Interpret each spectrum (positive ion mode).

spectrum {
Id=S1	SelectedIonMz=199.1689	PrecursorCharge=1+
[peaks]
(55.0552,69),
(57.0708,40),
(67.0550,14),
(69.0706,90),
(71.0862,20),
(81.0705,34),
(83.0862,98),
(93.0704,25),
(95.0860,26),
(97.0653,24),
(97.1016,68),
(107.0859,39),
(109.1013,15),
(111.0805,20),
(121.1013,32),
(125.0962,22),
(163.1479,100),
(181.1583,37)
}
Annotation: The ion is C12H23O2+. Retention 2175 s.
Assigned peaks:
- 55.0552: C4H7+
- 57.0708: C4H9+
- 67.0550: C5H7+
- 69.0706: C5H9+
- 71.0862: C5H11+
- 81.0705: C6H9+
- 83.0862: C6H11+
- 93.0704: C7H9+
- 95.0860: C7H11+
- 97.0653: C6H9O+
- 97.1016: C7H13+
- 107.0859: C8H11+ loss of C4H12O2
- 109.1013: C8H13+ loss of C4H10O2
- 111.0805: C7H11O+ loss of C5H12O
- 121.1013: C9H13+ loss of C3H10O2
- 125.0962: C8H13O+ loss of C4H10O
- 163.1479: C12H19+ loss of 2 H2O
- 181.1583: C12H21O+ loss of H2O
Candidates, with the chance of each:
- 5-Dodecanolide, CCCCCCCC1CCCC(=O)O1 as [M+H]+ (0.30)
- 3-hydroxylauric acid, CCCCCCCCCC(O)CC(=O)O as [M+H-H2O]+ (0.03)
- none of these (0.67)

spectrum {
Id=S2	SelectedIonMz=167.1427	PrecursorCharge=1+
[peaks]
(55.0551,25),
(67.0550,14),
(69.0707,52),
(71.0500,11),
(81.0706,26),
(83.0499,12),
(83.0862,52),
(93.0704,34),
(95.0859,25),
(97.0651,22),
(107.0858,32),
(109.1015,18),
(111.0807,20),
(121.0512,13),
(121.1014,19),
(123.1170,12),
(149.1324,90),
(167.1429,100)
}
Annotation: The ion is C11H19O+. Retention 2176 s.
Assigned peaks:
- 55.0551: C4H7+
- 67.0550: C5H7+
- 69.0707: C5H9+ loss of C6H10O
- 71.0500: C4H7O+ loss of C7H12
- 81.0706: C6H9+ loss of C5H10O
- 83.0499: C5H7O+ loss of C6H12
- 83.0862: C6H11+ loss of C5H8O
- 93.0704: C7H9+ loss of C4H10O
- 95.0859: C7H11+ loss of C4H8O
- 97.0651: C6H9O+ loss of C5H10
- 107.0858: C8H11+ loss of C3H8O
- 109.1015: C8H13+ loss of C3H6O
- 111.0807: C7H11O+ loss of C4H8
- 121.1014: C9H13+ loss of C2H6O
- 123.1170: C9H15+ loss of C2H4O
- 149.1324: C11H17+ loss of H2O
- 167.1429: precursor

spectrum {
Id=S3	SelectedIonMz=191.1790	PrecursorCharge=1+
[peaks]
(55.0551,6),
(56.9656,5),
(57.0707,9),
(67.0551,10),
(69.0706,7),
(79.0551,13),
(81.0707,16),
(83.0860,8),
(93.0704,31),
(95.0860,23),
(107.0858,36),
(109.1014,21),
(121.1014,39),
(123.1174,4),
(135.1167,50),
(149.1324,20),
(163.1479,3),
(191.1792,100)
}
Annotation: The ion is C14H23+. Retention 2177 s.
Assigned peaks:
- 55.0551: C4H7+
- 57.0707: C4H9+
- 67.0551: C5H7+
- 69.0706: C5H9+
- 79.0551: C6H7+
- 81.0707: C6H9+
- 83.0860: C6H11+
- 93.0704: C7H9+ loss of C7H14
- 95.0860: C7H11+ loss of C7H12
- 107.0858: C8H11+ loss of C6H12
- 109.1014: C8H13+ loss of C6H10
- 121.1014: C9H13+ loss of C5H10
- 123.1174: C9H15+ loss of C5H8
- 135.1167: C10H15+ loss of C4H8
- 149.1324: C11H17+ loss of C3H6
- 163.1479: C12H19+ loss of C2H4
- 191.1792: precursor

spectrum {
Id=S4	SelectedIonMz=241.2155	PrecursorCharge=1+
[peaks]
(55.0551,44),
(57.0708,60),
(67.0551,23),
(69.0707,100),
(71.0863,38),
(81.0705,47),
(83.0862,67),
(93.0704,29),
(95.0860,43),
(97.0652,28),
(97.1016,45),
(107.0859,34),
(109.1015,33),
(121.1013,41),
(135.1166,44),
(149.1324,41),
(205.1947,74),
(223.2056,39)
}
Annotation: The ion is C15H29O2+. Retention 2178 s.
Assigned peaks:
- 55.0551: C4H7+
- 57.0708: C4H9+
- 67.0551: C5H7+
- 69.0707: C5H9+
- 71.0863: C5H11+
- 81.0705: C6H9+
- 83.0862: C6H11+
- 93.0704: C7H9+
- 95.0860: C7H11+
- 97.0652: C6H9O+
- 97.1016: C7H13+
- 107.0859: C8H11+
- 109.1015: C8H13+
- 121.1013: C9H13+
- 205.1947: C15H25+ loss of 2 H2O
- 223.2056: C15H27O+ loss of H2O

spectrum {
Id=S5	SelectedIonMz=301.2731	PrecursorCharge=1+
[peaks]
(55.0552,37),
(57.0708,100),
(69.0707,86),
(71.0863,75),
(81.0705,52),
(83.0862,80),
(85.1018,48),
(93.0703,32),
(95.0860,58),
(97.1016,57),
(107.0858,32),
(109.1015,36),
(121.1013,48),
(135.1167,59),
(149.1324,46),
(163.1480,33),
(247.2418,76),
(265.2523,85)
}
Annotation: Ion C18H37O3+, likely [M+H]+ of C18H36O3; structure open. Retention 2179 s.
Assigned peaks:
- 55.0552: C4H7+
- 57.0708: C4H9+
- 69.0707: C5H9+
- 71.0863: C5H11+
- 81.0705: C6H9+
- 83.0862: C6H11+
- 85.1018: C6H13+
- 93.0703: C7H9+
- 95.0860: C7H11+
- 97.1016: C7H13+
- 107.0858: C8H11+
- 109.1015: C8H13+
- 121.1013: C9H13+
- 135.1167: C10H15+
- 149.1324: C11H17+
- 163.1480: C12H19+
- 247.2418: C18H31+ loss of 3 H2O
Candidates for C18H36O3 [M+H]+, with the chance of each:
- 18-hydroxyoctadecanoic acid, O=C(O)CCCCCCCCCCCCCCCCCO (0.14)
- 10(S)-Hydroxyoctadecanoic acid, CCCCCCCCC(O)CCCCCCCCC(=O)O (0.07)
- none of these (0.79)

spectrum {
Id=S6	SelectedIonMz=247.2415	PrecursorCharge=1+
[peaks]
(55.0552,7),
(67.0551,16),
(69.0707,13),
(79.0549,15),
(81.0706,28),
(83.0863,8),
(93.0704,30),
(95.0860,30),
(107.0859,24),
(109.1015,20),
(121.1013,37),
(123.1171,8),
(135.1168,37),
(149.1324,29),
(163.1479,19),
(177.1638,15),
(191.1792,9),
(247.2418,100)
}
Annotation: The ion is C18H31+. Retention 2181 s.
Assigned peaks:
- 55.0552: C4H7+
- 67.0551: C5H7+
- 69.0707: C5H9+
- 79.0549: C6H7+
- 81.0706: C6H9+
- 83.0863: C6H11+
- 93.0704: C7H9+
- 95.0860: C7H11+
- 107.0859: C8H11+
- 109.1015: C8H13+
- 121.1013: C9H13+
- 123.1171: C9H15+
- 135.1168: C10H15+
- 149.1324: C11H17+ loss of C7H14
- 163.1479: C12H19+ loss of C6H12
- 177.1638: C13H21+ loss of C5H10
- 191.1792: C14H23+ loss of C4H8
- 247.2418: precursor

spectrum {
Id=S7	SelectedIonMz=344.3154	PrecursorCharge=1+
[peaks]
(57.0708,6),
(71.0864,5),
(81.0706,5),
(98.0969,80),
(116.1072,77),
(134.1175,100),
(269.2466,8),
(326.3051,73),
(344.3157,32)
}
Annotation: Ion C20H42NO3+, likely [M+H]+ of C20H41NO3; structure open. Likely class: Fatty Acyls. Retention 2184 s.
Assigned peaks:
- 57.0708: C4H9+
- 71.0864: C5H11+
- 81.0706: C6H9+
- 98.0969: C6H12N+
- 116.1072: C6H14NO+
- 134.1175: C6H16NO2+
- 344.3157: precursor
Candidates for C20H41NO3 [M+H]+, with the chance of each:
- N,N-bis(2-hydroxypropyl)tetradecanamide, CCCCCCCCCCCCCC(=O)N(CC(C)O)CC(C)O (0.48)
- none of these (0.52)

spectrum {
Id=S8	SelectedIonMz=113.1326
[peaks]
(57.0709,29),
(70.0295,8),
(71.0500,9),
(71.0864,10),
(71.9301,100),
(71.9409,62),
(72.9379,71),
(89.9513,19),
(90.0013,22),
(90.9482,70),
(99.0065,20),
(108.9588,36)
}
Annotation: No confident match or formula. Retention 2188 s.

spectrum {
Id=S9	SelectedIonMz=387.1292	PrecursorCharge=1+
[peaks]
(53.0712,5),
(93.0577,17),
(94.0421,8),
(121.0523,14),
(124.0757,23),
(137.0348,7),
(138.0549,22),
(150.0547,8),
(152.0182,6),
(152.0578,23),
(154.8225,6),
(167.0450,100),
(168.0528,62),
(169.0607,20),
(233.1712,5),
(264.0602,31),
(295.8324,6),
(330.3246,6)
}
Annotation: Ion C18H19N4O6+, likely [M+H]+ of C18H18N4O6; structure open. Retention 2197 s.
Assigned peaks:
- 93.0577: C6H7N+•
- 121.0523: C7H7NO+•
- 124.0757: C7H10NO+
- 137.0348: C6H5N2O2+
- 138.0549: C7H8NO2+
- 150.0547: C8H8NO2+
- 152.0578: C7H8N2O2+•
- 167.0450: C7H7N2O3+
- 168.0528: C7H8N2O3+•
- 169.0607: C7H9N2O3+
Candidates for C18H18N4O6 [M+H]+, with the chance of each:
- COc1cc([N+](=O)[O-])ccc1N=NC(C(C)=O)C(=O)Nc1ccccc1OC (0.49)
- COc1ccc(N=NC(C(C)=O)C(=O)Nc2ccccc2OC)c([N+](=O)[O-])c1 (0.18)
- none of these (0.33)

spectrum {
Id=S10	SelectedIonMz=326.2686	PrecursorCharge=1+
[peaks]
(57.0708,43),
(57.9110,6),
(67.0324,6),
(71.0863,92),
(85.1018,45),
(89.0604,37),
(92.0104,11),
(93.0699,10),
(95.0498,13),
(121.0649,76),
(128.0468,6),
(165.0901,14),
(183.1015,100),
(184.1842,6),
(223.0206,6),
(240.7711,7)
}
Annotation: Ion C19H36NO3+, likely [M+NH4]+ of C19H32O3; structure open. Retention 2210 s.
Assigned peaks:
- 57.0708: C4H9+
- 71.0863: C5H11+
- 85.1018: C6H13+
- 93.0699: C7H9+
- 95.0498: C6H7O+
- 121.0649: C8H9O+
- 183.1015: C10H15O3+
Candidates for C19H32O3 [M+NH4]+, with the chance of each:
- 2-[2-[4-(2-methyloctan-2-yl)phenoxy]ethoxy]ethanol, CCCCCCC(C)(C)c1ccc(OCCOCCO)cc1 (0.13)
- 2-[2-[4-(3,6-dimethylheptan-3-yl)phenoxy]ethoxy]ethanol, CCC(C)(CCC(C)C)c1ccc(OCCOCCO)cc1 (0.05)
- 2-[2-(4-nonan-2-ylphenoxy)ethoxy]ethanol, CCCCCCCC(C)c1ccc(OCCOCCO)cc1 (0.04)
- none of these (0.78)

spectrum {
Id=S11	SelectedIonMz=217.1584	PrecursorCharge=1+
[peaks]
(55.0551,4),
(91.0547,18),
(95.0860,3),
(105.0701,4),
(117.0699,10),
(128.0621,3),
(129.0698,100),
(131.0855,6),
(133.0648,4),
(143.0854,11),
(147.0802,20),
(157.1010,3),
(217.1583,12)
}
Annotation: The ion is C15H21O+. Retention 2242 s.
Assigned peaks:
- 55.0551: C4H7+
- 91.0547: C7H7+
- 117.0699: C9H9+
- 129.0698: C10H9+ loss of C5H12O
- 131.0855: C10H11+ loss of C5H10O
- 143.0854: C11H11+ loss of C4H10O
- 147.0802: C10H11O+ loss of C5H10
- 217.1583: precursor

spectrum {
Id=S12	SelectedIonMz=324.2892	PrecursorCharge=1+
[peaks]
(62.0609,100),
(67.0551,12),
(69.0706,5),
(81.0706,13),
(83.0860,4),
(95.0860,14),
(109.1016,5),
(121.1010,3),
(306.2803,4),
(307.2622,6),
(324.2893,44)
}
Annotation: [M+H]+ of NAE 18:2, C20H37NO2. Retention 2243 s.
Assigned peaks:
- 62.0609: C2H8NO+
- 67.0551: C5H7+
- 69.0706: C5H9+
- 81.0706: C6H9+
- 95.0860: C7H11+
- 109.1016: C8H13+
- 324.2893: precursor

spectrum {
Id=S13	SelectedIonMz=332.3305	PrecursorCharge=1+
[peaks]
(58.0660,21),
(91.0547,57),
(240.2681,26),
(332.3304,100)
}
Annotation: Benzyl-dimethyl-tetradecylammonium, CCCCCCCCCCCCCC[N+](C)(C)Cc1ccccc1 or a close isomer (C23H42N, [M]+). Retention 2246 s.
Assigned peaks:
- 58.0660: C3H8N+
- 91.0547: C7H7+
- 332.3304: precursor
Candidates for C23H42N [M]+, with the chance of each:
- Benzyl-dimethyl-tetradecylammonium, CCCCCCCCCCCCCC[N+](C)(C)Cc1ccccc1 (0.97)
- none of these (0.03)

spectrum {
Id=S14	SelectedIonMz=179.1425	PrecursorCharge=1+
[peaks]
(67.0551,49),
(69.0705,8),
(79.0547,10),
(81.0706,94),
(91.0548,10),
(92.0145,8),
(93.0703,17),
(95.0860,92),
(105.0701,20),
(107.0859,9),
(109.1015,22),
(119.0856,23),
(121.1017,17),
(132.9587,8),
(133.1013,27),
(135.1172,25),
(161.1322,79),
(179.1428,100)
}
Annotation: The ion is C12H19O+. Retention 2255 s.
Assigned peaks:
- 67.0551: C5H7+
- 69.0705: C5H9+
- 79.0547: C6H7+
- 81.0706: C6H9+ loss of C6H10O
- 91.0548: C7H7+ loss of C5H12O
- 93.0703: C7H9+ loss of C5H10O
- 95.0860: C7H11+ loss of C5H8O
- 105.0701: C8H9+ loss of C4H10O
- 107.0859: C8H11+ loss of C4H8O
- 109.1015: C8H13+ loss of C4H6O
- 119.0856: C9H11+ loss of C3H8O
- 121.1017: C9H13+ loss of C3H6O
- 133.1013: C10H13+ loss of C2H6O
- 135.1172: C10H15+ loss of C2H4O
- 161.1322: C12H17+ loss of H2O
- 179.1428: precursor

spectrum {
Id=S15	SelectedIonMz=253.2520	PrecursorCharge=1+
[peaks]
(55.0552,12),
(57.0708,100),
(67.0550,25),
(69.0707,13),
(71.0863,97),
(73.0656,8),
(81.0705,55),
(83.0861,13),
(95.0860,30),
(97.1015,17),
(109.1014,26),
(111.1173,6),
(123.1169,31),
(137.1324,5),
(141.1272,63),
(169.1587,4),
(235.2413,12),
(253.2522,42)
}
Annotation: The ion is C17H33O+. Retention 2256 s.
Assigned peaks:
- 55.0552: C4H7+
- 57.0708: C4H9+
- 67.0550: C5H7+
- 69.0707: C5H9+
- 71.0863: C5H11+
- 73.0656: C4H9O+
- 81.0705: C6H9+
- 83.0861: C6H11+
- 95.0860: C7H11+
- 97.1015: C7H13+
- 109.1014: C8H13+
- 111.1173: C8H15+
- 123.1169: C9H15+
- 137.1324: C10H17+
- 141.1272: C9H17O+
- 169.1587: C11H21O+ loss of C6H12
- 253.2522: precursor

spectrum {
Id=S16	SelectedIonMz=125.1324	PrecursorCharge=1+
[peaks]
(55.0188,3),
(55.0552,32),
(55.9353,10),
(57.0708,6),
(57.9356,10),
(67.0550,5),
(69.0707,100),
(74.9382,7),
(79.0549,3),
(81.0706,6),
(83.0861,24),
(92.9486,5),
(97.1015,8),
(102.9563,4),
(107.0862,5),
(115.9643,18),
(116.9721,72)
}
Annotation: The ion is C9H17+. Retention 2258 s.
Assigned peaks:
- 55.0552: C4H7+ loss of C5H10
- 57.0708: C4H9+ loss of C5H8
- 67.0550: C5H7+ loss of C4H10
- 69.0707: C5H9+ loss of C4H8
- 81.0706: C6H9+ loss of C3H8
- 83.0861: C6H11+ loss of C3H6
- 97.1015: C7H13+ loss of C2H4

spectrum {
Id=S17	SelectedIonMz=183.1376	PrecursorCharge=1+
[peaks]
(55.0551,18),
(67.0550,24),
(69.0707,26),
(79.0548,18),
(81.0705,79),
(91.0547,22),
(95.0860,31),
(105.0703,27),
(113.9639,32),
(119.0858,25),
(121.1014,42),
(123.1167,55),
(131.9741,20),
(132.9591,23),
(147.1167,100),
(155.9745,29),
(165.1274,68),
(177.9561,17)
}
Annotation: The ion is C11H19O2+. Retention 2258 s.
Assigned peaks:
- 55.0551: C4H7+
- 67.0550: C5H7+
- 69.0707: C5H9+
- 79.0548: C6H7+
- 81.0705: C6H9+
- 91.0547: C7H7+ loss of C4H12O2
- 95.0860: C7H11+ loss of C4H8O2
- 105.0703: C8H9+ loss of C3H10O2
- 119.0858: C9H11+ loss of C2H8O2
- 121.1014: C9H13+ loss of C2H6O2
- 123.1167: C9H15+ loss of C2H4O2
- 147.1167: C11H15+ loss of 2 H2O
- 165.1274: C11H17O+ loss of H2O
Candidates, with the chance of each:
- 6-(3-hexenyl)tetrahydro-2H-pyran-2-one, CCC=CCCC1CCCC(=O)O1 as [M+H]+ (0.11)
- CC(O)CCCCCC1CCC(=O)O1 as [M+H-H2O]+ (in silico) (0.08)
- 4-Hydroxy-4-methyl-7-decenoic acid gamma-lactone, CCC=CCCC1(C)CCC(=O)O1 as [M+H]+ (0.03)
- none of these (0.78)

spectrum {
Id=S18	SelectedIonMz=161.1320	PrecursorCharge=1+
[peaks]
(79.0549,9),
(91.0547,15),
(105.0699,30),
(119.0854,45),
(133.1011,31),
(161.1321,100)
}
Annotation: The ion is C12H17+. Retention 2259 s.
Assigned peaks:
- 79.0549: C6H7+ loss of C6H10
- 91.0547: C7H7+ loss of C5H10
- 105.0699: C8H9+ loss of C4H8
- 119.0854: C9H11+ loss of C3H6
- 133.1011: C10H13+ loss of C2H4
- 161.1321: precursor
Candidates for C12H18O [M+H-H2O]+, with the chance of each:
- 1-ethenyl-2-methyl-5-prop-1-en-2-ylcyclohex-2-en-1-ol, C=CC1(O)CC(C(=C)C)CC=C1C (0.14)
- CC1(C)C2CC=C(C3(O)CC3)C1C2 (0.14)
- 3-(6,6-dimethyl-2-bicyclo[3.1.1]hept-2-enyl)prop-2-en-1-ol, CC1(C)C2CC=C(C=CCO)C1C2 (0.07)
- 2-ethenyl-6-ethylidenebicyclo[2.2.2]octan-2-ol, C=CC1(O)CC2CCC1C(=CC)C2 (0.07)
- none of these (0.58)

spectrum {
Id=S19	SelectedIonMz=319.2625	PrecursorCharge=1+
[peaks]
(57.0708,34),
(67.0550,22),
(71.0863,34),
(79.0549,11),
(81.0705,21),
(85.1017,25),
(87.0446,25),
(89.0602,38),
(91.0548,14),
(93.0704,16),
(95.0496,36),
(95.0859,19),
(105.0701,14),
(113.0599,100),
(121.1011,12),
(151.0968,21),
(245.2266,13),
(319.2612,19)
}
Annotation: The ion is C21H35O2+. Retention 2261 s.
Assigned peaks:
- 57.0708: C4H9+
- 67.0550: C5H7+
- 71.0863: C5H11+
- 79.0549: C6H7+
- 81.0705: C6H9+
- 85.1017: C6H13+
- 87.0446: C4H7O2+
- 91.0548: C7H7+
- 93.0704: C7H9+
- 95.0496: C6H7O+
- 95.0859: C7H11+
- 105.0701: C8H9+
- 113.0599: C6H9O2+
- 121.1011: C9H13+
- 245.2266: C18H29+ loss of C3H6O2
- 319.2612: precursor

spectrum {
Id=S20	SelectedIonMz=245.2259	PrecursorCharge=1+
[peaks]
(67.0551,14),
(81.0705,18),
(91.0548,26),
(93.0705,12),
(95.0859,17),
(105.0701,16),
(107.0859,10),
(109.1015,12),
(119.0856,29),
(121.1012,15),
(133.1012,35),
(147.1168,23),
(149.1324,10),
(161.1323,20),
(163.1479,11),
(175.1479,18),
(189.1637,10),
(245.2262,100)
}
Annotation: The ion is C18H29+. Retention 2262 s.
Assigned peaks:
- 67.0551: C5H7+
- 81.0705: C6H9+
- 91.0548: C7H7+
- 93.0705: C7H9+
- 95.0859: C7H11+
- 105.0701: C8H9+
- 107.0859: C8H11+
- 109.1015: C8H13+
- 119.0856: C9H11+
- 121.1012: C9H13+
- 133.1012: C10H13+
- 147.1168: C11H15+ loss of C7H14
- 149.1324: C11H17+ loss of C7H12
- 161.1323: C12H17+ loss of C6H12
- 163.1479: C12H19+ loss of C6H10
- 175.1479: C13H19+ loss of C5H10
- 189.1637: C14H21+ loss of C4H8
- 245.2262: precursor

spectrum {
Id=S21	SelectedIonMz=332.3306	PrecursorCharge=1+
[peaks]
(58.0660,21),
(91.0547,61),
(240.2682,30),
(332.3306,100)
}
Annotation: Benzyl-dimethyl-tetradecylammonium, CCCCCCCCCCCCCC[N+](C)(C)Cc1ccccc1 or a close isomer (C23H42N, [M]+). Retention 2269 s.
Assigned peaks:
- 58.0660: C3H8N+
- 91.0547: C7H7+
- 332.3306: precursor
Candidates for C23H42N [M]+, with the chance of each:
- Benzyl-dimethyl-tetradecylammonium, CCCCCCCCCCCCCC[N+](C)(C)Cc1ccccc1 (0.97)
- none of these (0.03)

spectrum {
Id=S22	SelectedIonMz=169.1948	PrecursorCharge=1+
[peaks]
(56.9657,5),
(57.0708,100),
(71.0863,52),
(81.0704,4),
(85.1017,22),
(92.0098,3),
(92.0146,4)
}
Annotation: The ion is C12H25+. Retention 2275 s.
Assigned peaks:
- 57.0708: C4H9+
- 71.0863: C5H11+ loss of C7H14
- 85.1017: C6H13+ loss of C6H12

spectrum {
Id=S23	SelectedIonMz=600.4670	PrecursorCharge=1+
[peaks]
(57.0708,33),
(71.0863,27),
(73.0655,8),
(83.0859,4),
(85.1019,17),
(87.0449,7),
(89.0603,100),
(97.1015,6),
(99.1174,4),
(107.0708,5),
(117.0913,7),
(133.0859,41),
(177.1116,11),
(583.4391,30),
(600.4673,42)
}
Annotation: Level 2: Polidocanol | C30H62O10 | [M+NH4]+ | CCCCCCCCCCCCOCCOCCOCCOCCOCCOCCOCCOCCOCCO Chain, branch and double-bond positions are not determined. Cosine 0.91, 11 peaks. Retention 2275 s.
Assigned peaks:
- 57.0708: C4H9+
- 71.0863: C5H11+
- 73.0655: C4H9O+
- 85.1019: C6H13+
- 89.0603: C4H9O2+
- 117.0913: C6H13O2+
- 133.0859: C6H13O3+
- 600.4673: precursor

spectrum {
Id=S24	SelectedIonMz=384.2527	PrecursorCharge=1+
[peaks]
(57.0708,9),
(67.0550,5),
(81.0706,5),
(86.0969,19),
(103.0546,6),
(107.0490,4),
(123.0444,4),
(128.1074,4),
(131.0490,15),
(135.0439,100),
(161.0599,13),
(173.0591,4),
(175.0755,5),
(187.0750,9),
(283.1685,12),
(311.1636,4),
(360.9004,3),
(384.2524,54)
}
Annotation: Neutral formula C24H33NO3 ([M+H]+); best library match guineensine, SMILES CC(C)CNC(=O)C=CC=CCCCCCCC=Cc1ccc2c(c1)OCO2. Branching and double-bond position are not determined by this spectrum. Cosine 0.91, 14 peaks. Retention 2288 s.
Assigned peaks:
- 57.0708: C4H9+
- 67.0550: C5H7+
- 86.0969: C5H12N+
- 123.0444: C7H7O2+
- 128.1074: C7H14NO+
- 131.0490: C9H7O+
- 135.0439: C8H7O2+
- 161.0599: C10H9O2+
- 175.0755: C11H11O2+
- 187.0750: C12H11O2+
- 384.2524: precursor

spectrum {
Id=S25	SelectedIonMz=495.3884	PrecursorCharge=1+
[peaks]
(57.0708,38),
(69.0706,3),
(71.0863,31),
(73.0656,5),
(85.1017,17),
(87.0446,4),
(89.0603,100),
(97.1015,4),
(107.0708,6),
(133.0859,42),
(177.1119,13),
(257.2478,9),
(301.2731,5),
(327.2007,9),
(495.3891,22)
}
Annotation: Ion C26H55O8+, likely [M+H]+ of C26H54O8; structure open. Likely class: Organooxygen compounds. Retention 2291 s.
Assigned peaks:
- 57.0708: C4H9+
- 71.0863: C5H11+
- 73.0656: C4H9O+
- 85.1017: C6H13+
- 89.0603: C4H9O2+
- 107.0708: C4H11O3+
- 133.0859: C6H13O3+
- 177.1119: C8H17O4+
- 257.2478: C16H33O2+
- 495.3891: precursor
Candidates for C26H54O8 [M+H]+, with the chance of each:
- Dodecylheptaglycol, CCCCCCCCCCCCOCCOCCOCCOCCOCCOCCOCCO (0.50)
- none of these (0.50)

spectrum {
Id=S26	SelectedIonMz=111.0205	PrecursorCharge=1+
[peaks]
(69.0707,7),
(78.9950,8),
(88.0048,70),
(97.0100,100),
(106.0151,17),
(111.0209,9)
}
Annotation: Not annotated. Retention 2296 s.

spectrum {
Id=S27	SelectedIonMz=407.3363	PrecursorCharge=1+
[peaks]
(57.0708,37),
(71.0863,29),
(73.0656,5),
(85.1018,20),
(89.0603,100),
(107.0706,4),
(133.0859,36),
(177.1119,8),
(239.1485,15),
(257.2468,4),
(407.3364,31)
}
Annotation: C22H46O6, seen as [M+H]+. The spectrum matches Laureth-5, CCCCCCCCCCCCOCCOCCOCCOCCOCCO (MSI level 2). Chain, branch and double-bond positions are not determined. Retention 2304 s.
Assigned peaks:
- 57.0708: C4H9+
- 71.0863: C5H11+
- 73.0656: C4H9O+
- 85.1018: C6H13+
- 407.3364: precursor

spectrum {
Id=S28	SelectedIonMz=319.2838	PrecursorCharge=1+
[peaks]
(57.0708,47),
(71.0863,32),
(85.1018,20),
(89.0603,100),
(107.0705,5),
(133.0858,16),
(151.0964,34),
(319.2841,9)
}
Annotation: Triethylene Glycol Monododecyl Ether, C18H38O4, [M+H]+, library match (level 2). SMILES CCCCCCCCCCCCOCCOCCOCCO Chain, branch and double-bond positions are not determined. Retention 2318 s.
Assigned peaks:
- 57.0708: C4H9+
- 71.0863: C5H11+
- 85.1018: C6H13+
- 107.0705: C4H11O3+
- 151.0964: C6H15O4+
- 319.2841: precursor

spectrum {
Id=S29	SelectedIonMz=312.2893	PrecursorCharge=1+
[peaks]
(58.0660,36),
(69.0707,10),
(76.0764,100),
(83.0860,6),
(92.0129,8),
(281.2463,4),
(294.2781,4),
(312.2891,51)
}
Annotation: Ion C19H38NO2+, likely [M+H]+ of C19H37NO2; structure open. Retention 2319 s.
Assigned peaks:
- 58.0660: C3H8N+
- 69.0707: C5H9+
- 76.0764: C3H10NO+
- 83.0860: C6H11+
- 312.2891: precursor

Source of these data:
Mass spectrometer: Q Exactive
Study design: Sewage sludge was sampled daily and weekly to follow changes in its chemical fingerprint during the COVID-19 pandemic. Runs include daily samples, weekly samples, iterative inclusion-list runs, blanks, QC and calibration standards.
Material: sewage sludge
Method: iterative inclusion list acquisition
Dataset: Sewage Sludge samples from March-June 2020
